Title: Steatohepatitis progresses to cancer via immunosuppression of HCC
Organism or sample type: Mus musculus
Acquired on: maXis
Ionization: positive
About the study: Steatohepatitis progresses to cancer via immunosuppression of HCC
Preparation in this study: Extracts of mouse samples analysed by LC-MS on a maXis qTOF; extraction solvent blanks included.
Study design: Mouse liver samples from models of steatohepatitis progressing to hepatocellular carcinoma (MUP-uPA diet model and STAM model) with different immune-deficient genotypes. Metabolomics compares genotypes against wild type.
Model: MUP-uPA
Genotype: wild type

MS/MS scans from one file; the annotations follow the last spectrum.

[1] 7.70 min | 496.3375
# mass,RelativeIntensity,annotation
104.106,24,C5H14NO+
125.001,8,
184.071,76,C5H15NO4P+
185.076,7,
325.272,13,C20H37O3+
339.287,61,C21H39O3+
340.293,10,
475.210,7,
494.322,8,
496.338,100,precursor
[2] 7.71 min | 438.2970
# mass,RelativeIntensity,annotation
142.027,1,
155.008,5,C3H8O5P+
266.282,48,C18H36N+
267.286,8,
284.293,13,C18H38NO+
285.296,2,
364.261,3,C18H39NO4P+ (loss of C3H6O2)
397.273,2,
420.289,6,
438.297,100,precursor
[3] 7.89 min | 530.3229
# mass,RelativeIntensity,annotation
216.063,3,
315.267,3,C22H35O+
358.309,4,C24H40NO+
389.304,37,C25H41O3+
390.307,9,
511.338,2,
512.310,14,C27H47NO6P+ (loss of H2O)
513.316,3,
527.374,2,
530.323,100,precursor
[4] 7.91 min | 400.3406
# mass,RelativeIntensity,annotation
85.028,30,C4H5O2+
86.030,1,
144.100,2,C7H14NO2+
199.071,1,
239.235,1,C16H31O+
299.159,1,
341.269,6,C20H37O4+ (loss of C3H9N)
342.271,1,
400.341,100,precursor
[5] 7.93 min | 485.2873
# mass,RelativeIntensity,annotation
155.010,4,C3H8O5P+
313.272,100,C19H37O3+
314.275,21,
449.266,10,C22H42O7P+ (loss of 2 H2O)
467.280,5,
[6] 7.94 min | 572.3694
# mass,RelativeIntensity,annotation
86.096,2,
104.106,18,C5H14NO+
124.999,6,C2H6O4P+
184.072,55,C5H15NO4P+
185.076,5,
258.105,3,
389.304,3,C25H41O3+
554.361,4,C30H53NO6P+ (loss of H2O)
569.313,2,
572.371,100,precursor
[7] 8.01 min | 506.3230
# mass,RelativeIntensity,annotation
86.096,4,C5H12N+
104.106,81,C5H14NO+
105.109,4,
124.999,20,C2H6O4P+
184.072,100,C5H15NO4P+
185.075,5,
365.301,6,C23H41O3+
488.305,4,
503.332,6,
506.324,26,precursor
[8] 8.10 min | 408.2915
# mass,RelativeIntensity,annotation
81.070,53,C6H9+
95.085,23,C7H11+
107.085,19,C8H11+
109.100,19,C8H13+
121.101,47,C9H13+
123.115,25,C9H15+
136.041,100,C4H10NO2S+
137.130,27,C10H17+
149.130,24,
408.291,63,precursor
[9] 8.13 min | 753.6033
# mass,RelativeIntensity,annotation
135.118,5,
149.130,7,C11H17+
163.147,12,C12H19+
177.161,7,
195.136,6,C12H19O2+
323.272,7,C24H35+
341.288,10,
359.293,100,C24H39O2+
360.297,26,
751.539,5,
[10] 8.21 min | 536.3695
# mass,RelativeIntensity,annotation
104.107,20,C5H14NO+
124.999,11,C2H6O4P+
184.072,71,C5H15NO4P+
195.001,15,
339.292,24,
340.292,8,
501.393,8,
533.284,100,
534.289,31,
536.372,99,precursor
[11] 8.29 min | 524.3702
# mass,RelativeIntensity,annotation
124.998,6,C2H6O4P+
184.072,100,C5H15NO4P+
185.075,6,
341.304,4,
524.370,81,precursor
[12] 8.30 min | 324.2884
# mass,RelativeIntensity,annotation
81.069,19,C6H9+
240.099,15,
247.242,18,C18H31+ (loss of C2H7NO2)
264.268,100,C18H34N+ (loss of C2H4O2)
265.274,28,
277.214,18,
305.245,15,
306.208,14,
306.278,42,C20H36NO+ (loss of H2O)
324.289,48,precursor

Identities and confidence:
1 (496.3375): [M+H]+ of LPC 16:0, C24H50NO7P (rule-based lipid annotation). The spectrum gives chain length, not branching or attachment site.
2 (438.2970): C21H44NO6P, [M+H]+: LPE O-16:1 or an isomer (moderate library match). Class: ether lysophosphatidylethanolamine.
3 (530.3229): Level 3: LPE 22:4 | C27H48NO7P | [M+H]+.
4 (400.3406): Fragments are those of a acylcarnitine. Mass fits CAR 16:0, C23H45NO4, as [M+H]+.
5 (485.2873): LPG 16:0, C22H45O9P, [M+H]+ (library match). Class: lysophosphatidylglycerol.
6 (572.3694): Level 3: LPC 22:4 | C30H54NO7P | [M+H]+.
7 (506.3230): Ion formula C25H49NO7P+; adduct and structure open. Likely class: Glycerophospholipids.
8 (408.2915): C24H42NO2S+; most likely C24H41NO2S as [M+H]+. No structure assigned. Likely class: Prenol lipids.
Candidates for C24H41NO2S [M+H]+, with the chance of each: COC(=O)C(N)CSCC=C(C)CCC=C(C)CCC=C(C)CCC=C(C)C 33% | COC(=O)C(CS)NCC=C(C)CCC=C(C)CCC=C(C)CCC=C(C)C 5% | COC(=O)C(N)CSC(C=C(C)CCC=C(C)C)CC=C(C)CCC=C(C)C 3% | something else 59%
9 (753.6033): Ion formula C48H81O6+; adduct and structure open. Likely class: Steroids and steroid derivatives.
10 (536.3695): Level 3: LPC 19:1 | C27H54NO7P | [M+H]+.
11 (524.3702): Ion formula C26H55NO7P+; adduct and structure open. Likely class: Glycerophospholipids.
12 (324.2884): Ion formula C20H38NO2+; adduct and structure open.
